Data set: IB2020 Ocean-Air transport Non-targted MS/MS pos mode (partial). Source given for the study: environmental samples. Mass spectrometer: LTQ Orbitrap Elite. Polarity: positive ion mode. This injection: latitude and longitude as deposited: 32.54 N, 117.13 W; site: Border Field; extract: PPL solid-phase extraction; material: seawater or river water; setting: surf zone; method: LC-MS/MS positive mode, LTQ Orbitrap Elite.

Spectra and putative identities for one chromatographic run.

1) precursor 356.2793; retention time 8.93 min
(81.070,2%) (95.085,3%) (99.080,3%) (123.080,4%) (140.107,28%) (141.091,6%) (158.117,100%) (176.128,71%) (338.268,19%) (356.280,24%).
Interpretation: Level 3: related to the [M+H]+ ion of a known compound, CC(C)CC1NC(=O)CCCCCCCC(C)OC(=O)CC1O, with +C2H4 (+28.0313 Da). Ion C20H38NO4+, neutral C20H37NO4. The link is tentative.
Peak formulas, by exact mass: m/z 123.080 C8H11O+ | m/z 140.107 C8H14NO+ | m/z 158.117 C8H16NO2+ | m/z 176.128 C8H18NO3+ | m/z 338.268 C20H36NO3+ | m/z 356.280 C20H38NO4+ (precursor)

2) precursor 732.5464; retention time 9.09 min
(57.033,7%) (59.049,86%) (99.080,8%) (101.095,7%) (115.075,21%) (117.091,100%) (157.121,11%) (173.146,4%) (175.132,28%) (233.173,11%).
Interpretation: Best structure, with high confidence: PPG (12), CC(O)COC(C)COC(C)COC(C)COC(C)COC(C)COC(C)COC(C)COC(C)COC(C)COC(C)COC(C)CO (C36H74O13, [M+NH4]+). Likely class: Organooxygen compounds.
Ranked candidates for C36H74O13 [M+NH4]+: PPG (12), CC(O)COC(C)COC(C)COC(C)COC(C)COC(C)COC(C)COC(C)COC(C)COC(C)COC(C)COC(C)CO (93%) | something else (7%)
Peak formulas, by exact mass: m/z 57.033 C3H5O+ | m/z 59.049 C3H7O+ | m/z 99.080 C6H11O+ | m/z 101.095 C6H13O+ | m/z 115.075 C6H11O2+ | m/z 117.091 C6H13O2+ | m/z 157.121 C9H17O2+ | m/z 175.132 C9H19O3+ | m/z 233.173 C12H25O4+

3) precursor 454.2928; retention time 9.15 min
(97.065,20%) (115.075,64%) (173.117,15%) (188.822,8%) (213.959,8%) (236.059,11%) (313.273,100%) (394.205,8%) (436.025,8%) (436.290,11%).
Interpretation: LPE 16:0, C21H44NO7P, [M+H]+; lysophosphatidylethanolamine by its class-specific fragments.
Peak formulas, by exact mass: m/z 97.065 C6H9O+ | m/z 115.075 C6H11O2+ | m/z 173.117 C9H17O3+ | m/z 313.273 C19H37O3+

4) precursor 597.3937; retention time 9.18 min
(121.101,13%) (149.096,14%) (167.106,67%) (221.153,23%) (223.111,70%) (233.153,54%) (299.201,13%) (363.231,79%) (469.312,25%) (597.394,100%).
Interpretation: Composition C40H53O4+; not identified further.
Peak formulas, by exact mass: m/z 121.101 C9H13+ | m/z 149.096 C10H13O+ | m/z 167.106 C10H15O2+ | m/z 221.153 C14H21O2+ | m/z 223.111 C16H15O+ | m/z 233.153 C15H21O2+ | m/z 363.231 C25H31O2+ | m/z 597.394 C40H53O4+ (precursor)

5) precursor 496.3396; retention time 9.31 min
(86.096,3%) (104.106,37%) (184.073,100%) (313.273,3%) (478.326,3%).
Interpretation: lysophosphatidylcholine; LPC 16:0; C24H50NO7P; [M+H]+. Branching and the place of the chain on the backbone are not determined.
Peak formulas, by exact mass: m/z 104.106 C5H14NO+ | m/z 184.073 C5H15NO4P+

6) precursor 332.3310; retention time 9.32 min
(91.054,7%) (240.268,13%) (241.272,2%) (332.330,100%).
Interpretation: Benzyl-dimethyl-tetradecylammonium, CCCCCCCCCCCCCC[N+](C)(C)Cc1ccccc1 or a close isomer (C23H42N, [M]+).
Ranked candidates for C23H42N [M]+: Benzyl-dimethyl-tetradecylammonium, CCCCCCCCCCCCCC[N+](C)(C)Cc1ccccc1 (97%) | something else (3%)
Peak formulas, by exact mass: m/z 91.054 C7H7+ | m/z 240.268 C16H34N+ | m/z 332.330 C23H42N+ (precursor)

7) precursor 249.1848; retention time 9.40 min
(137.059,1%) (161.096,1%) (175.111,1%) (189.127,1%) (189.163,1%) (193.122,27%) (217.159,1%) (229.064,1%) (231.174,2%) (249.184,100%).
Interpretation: Composition C16H25O2+; not identified further.
Peak formulas, by exact mass: m/z 137.059 C8H9O2+ | m/z 175.111 C12H15O+ | m/z 189.127 C13H17O+ | m/z 189.163 C14H21+ | m/z 193.122 C12H17O2+ | m/z 217.159 C15H21O+ | m/z 231.174 C16H23O+ | m/z 249.184 C16H25O2+ (precursor)

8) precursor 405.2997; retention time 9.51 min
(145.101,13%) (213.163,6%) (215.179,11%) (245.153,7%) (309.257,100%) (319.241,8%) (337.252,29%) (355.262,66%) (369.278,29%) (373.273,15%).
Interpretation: [M+H]+, C25H40O4, COC(=O)CCC(C)C1CCC2C3CCC4CC(O)CCC4(C)C3CC(=O)C12C, methyl (3alpha)-3-hydroxy-12-oxocholan-24-oate [level 2].
Peak formulas, by exact mass: m/z 145.101 C11H13+ | m/z 213.163 C16H21+ | m/z 215.179 C16H23+ | m/z 245.153 C16H21O2+ | m/z 309.257 C23H33+ | m/z 319.241 C24H31+ | m/z 337.252 C24H33O+ | m/z 355.262 C24H35O2+ | m/z 369.278 C25H37O2+ | m/z 373.273 C24H37O3+

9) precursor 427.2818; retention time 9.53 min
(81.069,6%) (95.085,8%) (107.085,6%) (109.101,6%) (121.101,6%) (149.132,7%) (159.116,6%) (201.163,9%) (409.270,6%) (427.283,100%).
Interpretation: methyl (3alpha)-3-hydroxy-12-oxocholan-24-oate, COC(=O)CCC(C)C1CCC2C3CCC4CC(O)CCC4(C)C3CC(=O)C12C or a close isomer (C25H40O4, [M+Na]+). Another ion of the same compound would help confirm this.
Peak formulas, by exact mass: m/z 81.069 C6H9+ | m/z 95.085 C7H11+ | m/z 107.085 C8H11+ | m/z 109.101 C8H13+ | m/z 121.101 C9H13+ | m/z 149.132 C11H17+ | m/z 159.116 C12H15+ | m/z 201.163 C15H21+ | m/z 409.270 C25H38NaO3+ | m/z 427.283 C25H40NaO4+ (precursor)

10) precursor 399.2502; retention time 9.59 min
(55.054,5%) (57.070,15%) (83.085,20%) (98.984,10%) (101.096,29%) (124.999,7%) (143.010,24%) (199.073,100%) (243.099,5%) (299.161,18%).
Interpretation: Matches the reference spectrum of Tri(butoxyethyl)phosphate. Formula C18H39O7P, ion [M+H]+, structure CCCCOCCOP(=O)(OCCOCCCC)OCCOCCCC.
Peak formulas, by exact mass: m/z 57.070 C4H9+ | m/z 83.085 C6H11+ | m/z 98.984 H4O4P+ | m/z 101.096 C6H13O+ | m/z 124.999 C2H6O4P+ | m/z 143.010 C2H8O5P+ | m/z 199.073 C6H16O5P+ | m/z 243.099 C8H20O6P+ | m/z 299.161 C12H28O6P+

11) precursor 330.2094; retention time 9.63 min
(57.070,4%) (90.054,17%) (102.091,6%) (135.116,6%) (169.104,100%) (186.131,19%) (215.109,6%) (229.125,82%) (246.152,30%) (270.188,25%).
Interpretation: Likely formula C17H31NO3S ([M+H]+, ion C17H32NO3S+).
Peak formulas, by exact mass: m/z 90.054 C3H8NO2+ | m/z 102.091 C5H12NO+ | m/z 135.116 C10H15+ | m/z 169.104 C10H17S+ | m/z 186.131 C10H20NS+ | m/z 215.109 C11H19O2S+ | m/z 229.125 C12H21O2S+ | m/z 246.152 C12H24NO2S+ | m/z 270.188 C15H28NOS+

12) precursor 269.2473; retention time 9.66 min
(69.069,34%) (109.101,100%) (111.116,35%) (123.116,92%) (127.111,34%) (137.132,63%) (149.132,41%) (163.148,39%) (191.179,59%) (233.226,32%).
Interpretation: Likely formula C17H32O2 ([M+H]+, ion C17H33O2+).
Ranked candidates for C17H32O2 [M+H]+: CC(O)CC1C(C)(O)CCC2C(C)(C)CCCC21C (16%) | something else (84%)
Peak formulas, by exact mass: m/z 69.069 C5H9+ | m/z 109.101 C8H13+ | m/z 111.116 C8H15+ | m/z 123.116 C9H15+ | m/z 127.111 C8H15O+ | m/z 137.132 C10H17+ | m/z 191.179 C14H23+ | m/z 233.226 C17H29+

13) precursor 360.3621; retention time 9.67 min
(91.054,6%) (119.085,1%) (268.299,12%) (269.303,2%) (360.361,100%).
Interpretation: Cetalkonium, CCCCCCCCCCCCCCCC[N+](C)(C)Cc1ccccc1 or a close isomer (C25H46N, [M]+).
Ranked candidates for C25H46N [M]+: Cetalkonium, CCCCCCCCCCCCCCCC[N+](C)(C)Cc1ccccc1 (97%) | something else (3%)
Peak formulas, by exact mass: m/z 91.054 C7H7+ | m/z 119.085 C9H11+ | m/z 268.299 C18H38N+ | m/z 360.361 C25H46N+ (precursor)

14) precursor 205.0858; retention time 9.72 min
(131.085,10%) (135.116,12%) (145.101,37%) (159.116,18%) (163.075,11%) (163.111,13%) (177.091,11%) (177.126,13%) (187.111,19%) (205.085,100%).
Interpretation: Composition C12H13O3+; not identified further. May be an in-source fragment.
Peak formulas, by exact mass: m/z 131.085 C10H11+ | m/z 163.075 C10H11O2+ | m/z 177.091 C11H13O2+ | m/z 205.085 C12H13O3+ (precursor)

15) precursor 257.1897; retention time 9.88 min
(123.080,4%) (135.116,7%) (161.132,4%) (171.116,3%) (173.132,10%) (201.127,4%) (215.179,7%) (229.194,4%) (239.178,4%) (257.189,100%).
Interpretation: Composition C18H25O+; not identified further.
Peak formulas, by exact mass: m/z 123.080 C8H11O+ | m/z 135.116 C10H15+ | m/z 161.132 C12H17+ | m/z 171.116 C13H15+ | m/z 173.132 C13H17+ | m/z 201.127 C14H17O+ | m/z 215.179 C16H23+ | m/z 229.194 C17H25+ | m/z 239.178 C18H23+ | m/z 257.189 C18H25O+ (precursor)

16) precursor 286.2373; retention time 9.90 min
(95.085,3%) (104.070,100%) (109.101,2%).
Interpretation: Composition C16H32NO3+; not identified further.
Peak formulas, by exact mass: m/z 104.070 C4H10NO2+

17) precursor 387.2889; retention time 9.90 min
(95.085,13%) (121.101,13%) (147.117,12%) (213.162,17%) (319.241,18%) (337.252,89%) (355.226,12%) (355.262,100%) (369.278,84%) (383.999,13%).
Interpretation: Composition C25H39O3+; not identified further.
Peak formulas, by exact mass: m/z 95.085 C7H11+ | m/z 121.101 C9H13+ | m/z 147.117 C11H15+ | m/z 213.162 C16H21+ | m/z 319.241 C24H31+ | m/z 337.252 C24H33O+ | m/z 355.262 C24H35O2+ | m/z 369.278 C25H37O2+

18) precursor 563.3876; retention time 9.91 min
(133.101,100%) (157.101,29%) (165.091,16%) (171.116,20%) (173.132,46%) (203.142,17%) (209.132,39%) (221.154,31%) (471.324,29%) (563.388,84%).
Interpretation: Likely formula C40H50O2 ([M+H]+, ion C40H51O2+).
Peak formulas, by exact mass: m/z 133.101 C10H13+ | m/z 157.101 C12H13+ | m/z 165.091 C10H13O2+ | m/z 171.116 C13H15+ | m/z 173.132 C13H17+ | m/z 203.142 C14H19O+ | m/z 209.132 C16H17+ | m/z 221.154 C14H21O2+ | m/z 471.324 C33H43O2+ | m/z 563.388 C40H51O2+ (precursor)

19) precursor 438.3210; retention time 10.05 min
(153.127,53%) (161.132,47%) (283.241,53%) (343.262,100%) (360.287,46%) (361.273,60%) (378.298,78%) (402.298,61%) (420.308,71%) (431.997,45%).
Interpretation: Composition C25H44NO5+; not identified further.
Peak formulas, by exact mass: m/z 153.127 C10H17O+ | m/z 161.132 C12H17+ | m/z 343.262 C23H35O2+ | m/z 361.273 C23H37O3+ | m/z 378.298 C23H40NO3+ | m/z 402.298 C25H40NO3+

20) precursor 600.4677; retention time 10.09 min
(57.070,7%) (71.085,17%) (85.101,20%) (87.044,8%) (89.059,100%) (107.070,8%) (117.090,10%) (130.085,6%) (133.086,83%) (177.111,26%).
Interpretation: Composition C30H66NO10+; not identified further. Likely class: Organooxygen compounds.
Peak formulas, by exact mass: m/z 57.070 C4H9+ | m/z 71.085 C5H11+ | m/z 85.101 C6H13+ | m/z 87.044 C4H7O2+ | m/z 89.059 C4H9O2+ | m/z 107.070 C4H11O3+ | m/z 117.090 C6H13O2+ | m/z 133.086 C6H13O3+ | m/z 177.111 C8H17O4+

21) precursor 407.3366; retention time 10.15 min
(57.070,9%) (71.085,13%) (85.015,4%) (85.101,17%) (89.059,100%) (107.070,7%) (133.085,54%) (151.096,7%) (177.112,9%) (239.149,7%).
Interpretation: Formula C22H46O6, ion [M+H]+. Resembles Laureth-5 (CCCCCCCCCCCCOCCOCCOCCOCCOCCO) but not peak for peak; possibly an isomer. The spectrum does not place double bonds or branches.
Peak formulas, by exact mass: m/z 57.070 C4H9+ | m/z 71.085 C5H11+ | m/z 85.101 C6H13+ | m/z 151.096 C6H15O4+ | m/z 239.149 C10H23O6+

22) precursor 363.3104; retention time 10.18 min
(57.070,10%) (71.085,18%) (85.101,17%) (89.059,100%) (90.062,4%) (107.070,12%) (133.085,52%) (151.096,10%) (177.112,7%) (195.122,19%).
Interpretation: Putatively 3,6,9,12-Tetraoxatetracosan-1-ol (C20H42O5, [M+H]+): O(CCO)CCOCCOCCOCCCCCCCCCCCC The spectrum does not place double bonds or branches.
Peak formulas, by exact mass: m/z 57.070 C4H9+ | m/z 71.085 C5H11+ | m/z 85.101 C6H13+ | m/z 107.070 C4H11O3+ | m/z 151.096 C6H15O4+ | m/z 195.122 C8H19O5+

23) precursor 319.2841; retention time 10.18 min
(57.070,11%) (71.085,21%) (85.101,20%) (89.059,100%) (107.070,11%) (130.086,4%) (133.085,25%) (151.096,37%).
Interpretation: Triethylene Glycol Monododecyl Ether, C18H38O4, [M+H]+, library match (level 2). SMILES CCCCCCCCCCCCOCCOCCOCCO Chain, branch and double-bond positions are not determined.
Peak formulas, by exact mass: m/z 57.070 C4H9+ | m/z 71.085 C5H11+ | m/z 85.101 C6H13+ | m/z 107.070 C4H11O3+ | m/z 151.096 C6H15O4+

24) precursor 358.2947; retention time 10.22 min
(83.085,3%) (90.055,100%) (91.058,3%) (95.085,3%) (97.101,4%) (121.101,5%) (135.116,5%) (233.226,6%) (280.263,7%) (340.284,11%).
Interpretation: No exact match. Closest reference: 2-(3-hydroxyheptadecanamido)acetic acid, CCCCCCCCCCCCCCC(O)CC(=O)NCC(=O)O ([M+H]+ 344.2795), shifted by +14.0157 (+CH2). Ion C20H40NO4+, neutral C20H39NO4. Suggests one more CH2 (methylated form or homolog). The formula is firmer than the structure.
Peak formulas, by exact mass: m/z 83.085 C6H11+ | m/z 90.055 C3H8NO2+ | m/z 95.085 C7H11+ | m/z 97.101 C7H13+ | m/z 121.101 C9H13+ | m/z 135.116 C10H15+ | m/z 233.226 C17H29+ | m/z 280.263 C18H34NO+ | m/z 340.284 C20H38NO3+

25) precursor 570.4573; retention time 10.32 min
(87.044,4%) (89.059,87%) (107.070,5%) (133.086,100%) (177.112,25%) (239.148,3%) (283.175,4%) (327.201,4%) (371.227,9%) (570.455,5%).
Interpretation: Likely formula C29H60O9 ([M+NH4]+, ion C29H64NO9+). Likely class: Organooxygen compounds.
Ranked candidates for C29H60O9 [M+NH4]+: CCCCCCCCCCCC(C)OCCOCCOCCOCCOCCOCCOCCOCCO (26%) | CCCCCCCCCCCCCOCCOCCOCCOCCOCCOCCOCCOCCO (14%) | CCCCCCCCCCC(CC)OCCOCCOCCOCCOCCOCCOCCOCCO (in silico) (4%) | CCCCCCC(CCCCCC)OCCOCCOCCOCCOCCOCCOCCOCCO (in silico) (3%) | something else (53%)
Peak formulas, by exact mass: m/z 89.059 C4H9O2+ | m/z 107.070 C4H11O3+ | m/z 133.086 C6H13O3+ | m/z 177.112 C8H17O4+ | m/z 283.175 C12H27O7+ | m/z 371.227 C16H35O9+ | m/z 570.455 C29H64NO9+ (precursor)

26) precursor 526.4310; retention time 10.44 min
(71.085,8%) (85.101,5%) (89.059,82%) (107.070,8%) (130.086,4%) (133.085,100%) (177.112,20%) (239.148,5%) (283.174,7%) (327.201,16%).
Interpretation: Likely formula C27H56O8 ([M+NH4]+, ion C27H60NO8+).
Ranked candidates for C27H56O8 [M+NH4]+: CCCCCCCCCCCCCOCCOCCOCCOCCOCCOCCOCCO (19%) | CCCCCCCCCCCC(C)OCCOCCOCCOCCOCCOCCOCCO (in silico) (10%) | something else (71%)
Peak formulas, by exact mass: m/z 71.085 C5H11+ | m/z 85.101 C6H13+ | m/z 107.070 C4H11O3+ | m/z 239.148 C10H23O6+ | m/z 283.174 C12H27O7+ | m/z 327.201 C14H31O8+

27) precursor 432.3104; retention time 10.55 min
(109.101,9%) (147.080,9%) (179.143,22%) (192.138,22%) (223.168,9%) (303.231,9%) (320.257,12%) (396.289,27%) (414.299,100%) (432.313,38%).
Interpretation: Composition C26H42NO4+; not identified further.
Peak formulas, by exact mass: m/z 109.101 C8H13+ | m/z 147.080 C10H11O+ | m/z 179.143 C12H19O+ | m/z 192.138 C12H18NO+ | m/z 223.168 C14H23O2+ | m/z 303.231 C20H31O2+ | m/z 320.257 C20H34NO2+ | m/z 396.289 C26H38NO2+ | m/z 414.299 C26H40NO3+ | m/z 432.313 C26H42NO4+ (precursor)

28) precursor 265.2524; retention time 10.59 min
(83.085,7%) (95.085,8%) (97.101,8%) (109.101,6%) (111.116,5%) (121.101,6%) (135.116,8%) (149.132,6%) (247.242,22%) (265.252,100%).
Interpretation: Composition C18H33O+; not identified further.
Peak formulas, by exact mass: m/z 83.085 C6H11+ | m/z 95.085 C7H11+ | m/z 97.101 C7H13+ | m/z 109.101 C8H13+ | m/z 111.116 C8H15+ | m/z 121.101 C9H13+ | m/z 135.116 C10H15+ | m/z 149.132 C11H17+ | m/z 247.242 C18H31+ | m/z 265.252 C18H33O+ (precursor)

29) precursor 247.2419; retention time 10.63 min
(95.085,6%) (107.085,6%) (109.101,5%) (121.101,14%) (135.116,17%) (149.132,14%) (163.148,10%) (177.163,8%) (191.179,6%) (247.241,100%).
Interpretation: Composition C18H31+; not identified further. May be an in-source fragment.
Peak formulas, by exact mass: m/z 95.085 C7H11+ | m/z 107.085 C8H11+ | m/z 109.101 C8H13+ | m/z 121.101 C9H13+ | m/z 135.116 C10H15+ | m/z 149.132 C11H17+ | m/z 163.148 C12H19+ | m/z 177.163 C13H21+ | m/z 191.179 C14H23+ | m/z 247.241 C18H31+ (precursor)

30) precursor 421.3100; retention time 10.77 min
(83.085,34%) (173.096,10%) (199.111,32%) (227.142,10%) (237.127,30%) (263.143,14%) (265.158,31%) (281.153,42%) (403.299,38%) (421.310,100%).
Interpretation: Composition C29H41O2+; not identified further.
Peak formulas, by exact mass: m/z 83.085 C6H11+ | m/z 173.096 C12H13O+ | m/z 199.111 C14H15O+ | m/z 227.142 C16H19O+ | m/z 237.127 C17H17O+ | m/z 263.143 C19H19O+ | m/z 265.158 C19H21O+ | m/z 281.153 C19H21O2+ | m/z 403.299 C29H39O+ | m/z 421.310 C29H41O2+ (precursor)

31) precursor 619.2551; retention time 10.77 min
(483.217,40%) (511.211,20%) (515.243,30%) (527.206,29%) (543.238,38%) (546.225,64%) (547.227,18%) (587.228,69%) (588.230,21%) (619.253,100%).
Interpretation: Likely formula C36H34N4O6 ([M+H]+, ion C36H35N4O6+).
Peak formulas, by exact mass: m/z 483.217 C32H27N4O+ | m/z 515.243 C33H31N4O2+ | m/z 527.206 C33H27N4O3+ | m/z 546.225 C35H32NO5+ | m/z 587.228 C35H31N4O5+ | m/z 619.253 C36H35N4O6+ (precursor)

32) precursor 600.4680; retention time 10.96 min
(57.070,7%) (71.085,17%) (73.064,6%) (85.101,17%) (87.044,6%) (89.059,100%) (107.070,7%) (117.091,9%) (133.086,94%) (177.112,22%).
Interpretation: Level 2: Polidocanol | C30H62O10 | [M+NH4]+ | CCCCCCCCCCCCOCCOCCOCCOCCOCCOCCOCCOCCOCCO Branching and double-bond position are not determined by this spectrum.
Peak formulas, by exact mass: m/z 57.070 C4H9+ | m/z 71.085 C5H11+ | m/z 73.064 C4H9O+ | m/z 85.101 C6H13+ | m/z 87.044 C4H7O2+ | m/z 89.059 C4H9O2+ | m/z 107.070 C4H11O3+ | m/z 117.091 C6H13O2+ | m/z 133.086 C6H13O3+ | m/z 177.112 C8H17O4+

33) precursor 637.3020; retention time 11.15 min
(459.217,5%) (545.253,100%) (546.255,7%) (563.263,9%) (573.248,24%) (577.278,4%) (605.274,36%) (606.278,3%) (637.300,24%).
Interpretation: Likely formula C37H40N4O6 ([M+H]+, ion C37H41N4O6+).
Ranked candidates for C37H40N4O6 [M+H]+: C=Cc1c(C)c2cc3[nH]c(cc4nc(c(CC(=O)OC)c5nc(cc1[nH]2)C(C)=C5C(=O)OC)C(CCC(=O)OC)C4C)c(C)c3C=C (33%) | C=Cc1cc2cc3[nH]c(cc4nc(cc5nc(cc1[nH]2)C(C)=C5CCC(=O)OC)C(CCC(=O)OC)=C4C)c(C)c3CCC(=O)OC (3%) | something else (64%)
Peak formulas, by exact mass: m/z 459.217 C30H27N4O+ | m/z 545.253 C34H33N4O3+ | m/z 563.263 C34H35N4O4+ | m/z 573.248 C35H33N4O4+ | m/z 605.274 C36H37N4O5+ | m/z 637.300 C37H41N4O6+ (precursor)

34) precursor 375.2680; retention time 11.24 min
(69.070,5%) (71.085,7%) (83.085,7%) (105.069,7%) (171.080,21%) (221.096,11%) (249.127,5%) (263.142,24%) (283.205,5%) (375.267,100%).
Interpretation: Best ion formula, uncertain: C27H35O+.
Peak formulas, by exact mass: m/z 69.070 C5H9+ | m/z 71.085 C5H11+ | m/z 83.085 C6H11+ | m/z 105.069 C8H9+ | m/z 171.080 C12H11O+ | m/z 221.096 C16H13O+ | m/z 249.127 C18H17O+ | m/z 263.142 C19H19O+ | m/z 283.205 C20H27O+ | m/z 375.267 C27H35O+ (precursor)

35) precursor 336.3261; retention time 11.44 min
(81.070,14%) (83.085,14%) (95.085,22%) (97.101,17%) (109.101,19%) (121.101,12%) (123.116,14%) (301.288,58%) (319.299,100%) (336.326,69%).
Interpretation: Composition C22H42NO+; not identified further.
Peak formulas, by exact mass: m/z 81.070 C6H9+ | m/z 83.085 C6H11+ | m/z 95.085 C7H11+ | m/z 97.101 C7H13+ | m/z 109.101 C8H13+ | m/z 121.101 C9H13+ | m/z 123.116 C9H15+ | m/z 301.288 C22H37+ | m/z 319.299 C22H39O+ | m/z 336.326 C22H42NO+ (precursor)

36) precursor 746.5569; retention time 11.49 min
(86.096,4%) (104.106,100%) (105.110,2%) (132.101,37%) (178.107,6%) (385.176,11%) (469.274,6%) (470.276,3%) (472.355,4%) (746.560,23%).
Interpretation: Likely formula C44H75NO8 ([M+H]+, ion C44H76NO8+).
Peak formulas, by exact mass: m/z 86.096 C5H12N+ | m/z 104.106 C5H14NO+ | m/z 132.101 C6H14NO2+ | m/z 178.107 C7H16NO4+ | m/z 746.560 C44H76NO8+ (precursor)

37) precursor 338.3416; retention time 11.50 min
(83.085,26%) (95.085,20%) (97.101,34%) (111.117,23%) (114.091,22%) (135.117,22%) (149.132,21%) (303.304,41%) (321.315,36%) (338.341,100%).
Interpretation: C22H43NO, seen as [M+H]+: FA 22:1 amide.
Peak formulas, by exact mass: m/z 83.085 C6H11+ | m/z 95.085 C7H11+ | m/z 97.101 C7H13+ | m/z 111.117 C8H15+ | m/z 114.091 C6H12NO+ | m/z 135.117 C10H15+ | m/z 149.132 C11H17+ | m/z 303.304 C22H39+ | m/z 321.315 C22H41O+ | m/z 338.341 C22H44NO+ (precursor)

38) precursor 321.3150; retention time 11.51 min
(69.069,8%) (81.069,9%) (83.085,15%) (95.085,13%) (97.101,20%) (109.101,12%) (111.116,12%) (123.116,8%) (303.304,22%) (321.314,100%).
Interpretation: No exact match. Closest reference: FA 18:1 ([M+H-H2O]+ 265.2526), shifted by +56.0626 (+C4H8). That gives C22H41O+. Most simply C4H8 more (longer chain), position undetermined. The scaffold is a hypothesis. Co-elutes with 37, which gives this ion as a fragment: possibly formed in the source.
Peak formulas, by exact mass: m/z 69.069 C5H9+ | m/z 81.069 C6H9+ | m/z 83.085 C6H11+ | m/z 95.085 C7H11+ | m/z 97.101 C7H13+ | m/z 109.101 C8H13+ | m/z 111.116 C8H15+ | m/z 123.116 C9H15+ | m/z 303.304 C22H39+ | m/z 321.314 C22H41O+ (precursor)
